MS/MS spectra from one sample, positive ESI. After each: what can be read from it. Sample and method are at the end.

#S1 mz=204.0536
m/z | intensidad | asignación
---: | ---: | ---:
162.043 | 100 | C6H9KN3+ loss of C2H2O
139.027 | 26 | C4H8KN2O+ loss of C4H3N
121.016 | 12 | C4H6KN2+ loss of C4H5NO
138.055 | 5 | 
Composition C8H11KN3O+; not identified further. Another ion of the same compound would help confirm this. Estimated probability 0.90. Retention 369 s.

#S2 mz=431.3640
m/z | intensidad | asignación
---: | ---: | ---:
148.076 | 100 | C9H10NO+
165.103 | 37 | C9H13N2O+
309.326 | 31 | C20H41N2+ loss of C7H6O2
147.093 | 8 | C9H11N2+
105.034 | 7 | C7H5O+
149.079 | 6 | 
90.977 | 6 | 
328.395 | 5 | 
431.361 | 5 | C27H47N2O2+ precursor
109.969 | 5 | 
252.251 | 5 | 
93.984 | 4 | 
262.213 | 4 | 
Ion C27H47N2O2+, likely [M+H]+ of C27H46N2O2; structure open. Class: Benzene and substituted derivatives. Estimated probability 0.97. Retention 352 s.

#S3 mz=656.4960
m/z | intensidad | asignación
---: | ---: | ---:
73.029 | 100 | C3H5O2+
89.060 | 43 | C4H9O2+
133.086 | 25 | C6H13O3+
71.086 | 19 | C5H11+
57.070 | 10 | C4H9+
80.948 | 8 | 
177.114 | 7 | 
85.101 | 7 | C6H13+
186.059 | 6 | 
184.889 | 6 | 
83.993 | 5 | 
69.085 | 5 | 
Ion C33H70NO11+, likely [M+NH4]+ of C33H66O11; structure open. Estimated probability 0.92. Retention 339 s.
Possible structures for C33H66O11 [M+NH4]+ (probability): 5% CCCCCCCCCCCCCOCCOCCOCCOCCOCCOCCOCCOCCOCCC(=O)OC | 5% CCCCCCCCCCCCCOCCOCCOCCOCCOCCOCCOCCOCCOCCOC(C)=O | 3% CCCCCCCCCCOCCOCCOCCOCCOCCOCCOCCOCCOCCC(=O)OC(C)(C)C | 87% none of these

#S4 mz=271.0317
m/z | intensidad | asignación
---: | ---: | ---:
156.011 | 100 | C6H6NO2S+ loss of C3H5N3S
108.044 | 30 | C6H6NO+ loss of C3H5N3OS2
84.960 | 21 | 
271.032 | 17 | C9H11N4O2S2+ precursor
92.050 | 14 | C6H6N+ loss of C3H5N3O2S2
192.911 | 13 | 
242.857 | 7 | 
238.915 | 5 | 
248.901 | 4 | 
116.028 | 4 | C3H6N3S+ loss of C6H5NO2S
Formula C9H10N4O2S2, ion [M+H]+. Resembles sulfamethizole (c1(NS(=O)(=O)c2ccc(N)cc2)nnc(C)s1) but not peak for peak; possibly an isomer. Belongs to Benzene and substituted derivatives. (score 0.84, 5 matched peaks). Retention 113 s.

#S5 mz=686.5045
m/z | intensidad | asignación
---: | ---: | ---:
73.029 | 100 | C3H5O2+
89.060 | 43 | C4H9O2+
133.087 | 26 | C6H13O3+
71.086 | 24 | C5H11+
57.071 | 22 | C4H9+
177.113 | 9 | C8H17O4+
80.948 | 9 | 
85.102 | 7 | C6H13+
Ion C34H72NO12+, likely [M+NH4]+ of C34H68O12; structure open. Class: Carboxylic acids and derivatives. Estimated probability 0.98. Retention 324 s.
Possible structures for C34H68O12 [M+NH4]+ (probability): 17% CCCCCCCCCCCCCOCCOCCOCCOCCOCCOCCOCCOCCOCCOCCC(=O)O | 12% CCCCCCCCCCCCCOCCOCCOCCOCCOCCOCCOCCOCCOCCOCCOC=O (in silico) | 71% none of these

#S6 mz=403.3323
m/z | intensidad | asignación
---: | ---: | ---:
148.076 | 100 | C9H10NO+
165.103 | 37 | C9H13N2O+
80.948 | 21 | 
281.295 | 19 | C18H37N2+ loss of C7H6O2
147.092 | 8 | C9H11N2+
82.945 | 6 | 
129.018 | 6 | 
105.034 | 5 | C7H5O+
139.003 | 4 | 
Ion C25H43N2O2+, likely [M+H]+ of C25H42N2O2; structure open. Class: Benzene and substituted derivatives. Estimated probability 0.97. Retention 328 s.

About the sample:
Instrument: Q Exactive
Run type: blank
Method: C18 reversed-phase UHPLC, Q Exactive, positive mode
Data set: EMP 500 Metabolomics
Tags: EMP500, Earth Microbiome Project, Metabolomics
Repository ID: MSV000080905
